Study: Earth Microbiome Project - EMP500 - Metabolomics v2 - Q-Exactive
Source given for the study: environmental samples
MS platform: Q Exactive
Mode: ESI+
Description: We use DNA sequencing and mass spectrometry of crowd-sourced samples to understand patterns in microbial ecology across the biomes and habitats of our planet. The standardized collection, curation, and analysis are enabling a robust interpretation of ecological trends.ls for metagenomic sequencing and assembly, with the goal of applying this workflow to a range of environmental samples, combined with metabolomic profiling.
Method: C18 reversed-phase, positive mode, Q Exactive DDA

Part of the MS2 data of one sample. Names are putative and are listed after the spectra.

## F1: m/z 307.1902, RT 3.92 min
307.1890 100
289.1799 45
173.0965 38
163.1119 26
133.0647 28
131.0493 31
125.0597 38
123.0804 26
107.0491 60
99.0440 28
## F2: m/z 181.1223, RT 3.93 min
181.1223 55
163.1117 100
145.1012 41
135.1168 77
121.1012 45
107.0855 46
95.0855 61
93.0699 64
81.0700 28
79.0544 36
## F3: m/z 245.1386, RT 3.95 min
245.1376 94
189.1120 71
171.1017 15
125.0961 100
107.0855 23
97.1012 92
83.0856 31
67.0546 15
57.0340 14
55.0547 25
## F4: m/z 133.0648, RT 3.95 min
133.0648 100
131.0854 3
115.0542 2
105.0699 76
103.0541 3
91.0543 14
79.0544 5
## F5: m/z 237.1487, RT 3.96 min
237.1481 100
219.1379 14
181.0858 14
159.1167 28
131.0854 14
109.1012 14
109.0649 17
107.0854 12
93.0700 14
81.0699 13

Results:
F1 (307.1902): Ion formula probably C18H27O4+.
Assigned peaks: 307.1890 C18H27O4+ (precursor) | 289.1799 C18H25O3+ (H2O lost) | 173.0965 C12H13O+ | 163.1119 C11H15O+ | 133.0647 C9H9O+ | 131.0493 C9H7O+ | 125.0597 C7H9O2+ | 123.0804 C8H11O+ | 107.0491 C7H7O+ | 99.0440 C5H7O2+
F2 (181.1223): Composition C11H17O2+; not identified further.
Assigned peaks: 181.1223 C11H17O2+ (precursor) | 163.1117 C11H15O+ (H2O lost) | 145.1012 C11H13+ (2 H2O lost) | 135.1168 C10H15+ (CH2O2 lost) | 121.1012 C9H13+ (C2H4O2 lost) | 107.0855 C8H11+ (C3H6O2 lost) | 95.0855 C7H11+ (C4H6O2 lost) | 93.0699 C7H9+ (C4H8O2 lost) | 81.0700 C6H9+ | 79.0544 C6H7+
F3 (245.1386): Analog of Diethyl 2-methyl-3-oxosuccinate (CCOC(=O)C(=O)C(C)C(=O)OCC); mass difference +42.0470, +C3H6. Ion C12H21O5+, neutral C12H20O5. The link is tentative.
Assigned peaks: 245.1376 C12H21O5+ (precursor) | 189.1120 C9H17O4+ (C3H4O lost) | 171.1017 C9H15O3+ (C3H6O2 lost) | 125.0961 C8H13O+ | 107.0855 C8H11+ | 97.1012 C7H13+ | 83.0856 C6H11+ | 67.0546 C5H7+ | 57.0340 C3H5O+ | 55.0547 C4H7+
F4 (133.0648): Composition C9H9O+; not identified further.
Assigned peaks: 133.0648 C9H9O+ (precursor) | 105.0699 C8H9+ (CO lost) | 91.0543 C7H7+ (C2H2O lost) | 79.0544 C6H7+ (C3H2O lost)
F5 (237.1487): Composition C14H21O3+; not identified further.
Assigned peaks: 237.1481 C14H21O3+ (precursor) | 219.1379 C14H19O2+ (H2O lost) | 181.0858 C10H13O3+ (C4H8 lost) | 159.1167 C12H15+ (C2H6O3 lost) | 131.0854 C10H11+ | 109.1012 C8H13+ | 109.0649 C7H9O+ | 107.0854 C8H11+ | 93.0700 C7H9+ | 81.0699 C6H9+
